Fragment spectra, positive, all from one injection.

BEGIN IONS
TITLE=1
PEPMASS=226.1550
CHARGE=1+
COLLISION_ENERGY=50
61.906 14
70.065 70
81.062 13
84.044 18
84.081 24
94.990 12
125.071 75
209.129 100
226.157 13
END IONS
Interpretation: C11H20N3O2+; most likely C11H19N3O2 as [M+H]+. No structure assigned. Estimated probability 0.80. RT 1137 s.
Chance of each structure for C11H19N3O2 [M+H]+: NCCCCC1NC(=O)C2CCCN2C1=O: 0.30 | other: 0.70
Annotated peaks: 70.065 C4H8N+ loss of C7H12N2O2 | 84.044 C4H6NO+ loss of C7H14N2O | 84.081 C5H10N+ loss of C6H10N2O2 | 125.071 C6H9N2O+ loss of C5H11NO | 209.129 C11H17N2O2+ loss of NH3 | 226.157 C11H20N3O2+ precursor

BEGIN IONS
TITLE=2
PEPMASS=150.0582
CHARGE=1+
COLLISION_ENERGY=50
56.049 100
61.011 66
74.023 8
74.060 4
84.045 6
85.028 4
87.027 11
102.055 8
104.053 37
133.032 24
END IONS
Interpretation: Methionine, C5H11NO2S, [M+H]+, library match (level 2). SMILES CSCCC(N)C(=O)O A positional isomer or stereoisomer could give the same spectrum. RT 1137 s.
Annotated peaks: 56.049 C3H6N+ loss of C2H6O2S | 61.011 C2H5S+ loss of C3H7NO2 | 74.023 C2H4NO2+ loss of C3H8S | 74.060 C3H8NO+ loss of C2H4OS | 84.045 C4H6NO+ loss of CH6OS | 85.028 C4H5O2+ loss of CH7NS | 87.027 C4H7S+ loss of CH5NO2 | 102.055 C4H8NO2+ loss of CH4S | 104.053 C4H10NS+ loss of CH2O2 | 133.032 C5H9O2S+ loss of NH3

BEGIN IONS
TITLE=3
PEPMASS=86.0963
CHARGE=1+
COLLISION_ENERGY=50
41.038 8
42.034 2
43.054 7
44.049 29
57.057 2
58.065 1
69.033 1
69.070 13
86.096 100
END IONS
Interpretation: The ion is C5H12N+. May be an in-source fragment. Estimated probability 1.00. RT 1137 s.
Annotated peaks: 41.038 C3H5+ loss of C2H7N | 42.034 C2H4N+ loss of C3H8 | 43.054 C3H7+ loss of C2H5N | 44.049 C2H6N+ loss of C3H6 | 69.070 C5H9+ loss of NH3 | 86.096 C5H12N+ precursor

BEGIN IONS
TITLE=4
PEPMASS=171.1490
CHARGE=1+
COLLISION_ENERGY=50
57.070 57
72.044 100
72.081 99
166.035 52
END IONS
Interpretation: The ion is C9H19N2O+. Estimated probability 0.97. RT 1136 s.
Chance of each structure for C9H18N2O [M+H]+: CC(C)C(N)C(=O)N1CCCC1: 0.10 | 1-butan-2-yl-3-(2-methylprop-1-enyl)urea, CCC(C)NC(=O)NC=C(C)C: 0.03 | other: 0.87
Annotated peaks: 57.070 C4H9+ loss of C5H10N2O | 72.044 C3H6NO+ loss of C6H13N | 72.081 C4H10N+ loss of C5H9NO

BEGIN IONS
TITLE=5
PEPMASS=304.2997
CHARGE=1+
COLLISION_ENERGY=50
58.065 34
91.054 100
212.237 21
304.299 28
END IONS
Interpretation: Benzododecinium, CCCCCCCCCCCC[N+](C)(C)Cc1ccccc1 or a close isomer (C21H38N, [M]+). Likely class: Benzene and substituted derivatives. Estimated probability 0.97. RT 1137 s.
Chance of each structure for C21H38N [M]+: Benzododecinium, CCCCCCCCCCCC[N+](C)(C)Cc1ccccc1: 0.97 | other: 0.03
Annotated peaks: 58.065 C3H8N+ | 91.054 C7H7+ | 212.237 C14H30N+ loss of C7H8 | 304.299 C21H38N+ precursor

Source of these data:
Species: Escherichia coli
Instrument: Thermo Orbitrap Exploris 240
Treatment: untreated growth control
Material: culture supernatant
Strain: clinical isolate
Time: 2 h
Study: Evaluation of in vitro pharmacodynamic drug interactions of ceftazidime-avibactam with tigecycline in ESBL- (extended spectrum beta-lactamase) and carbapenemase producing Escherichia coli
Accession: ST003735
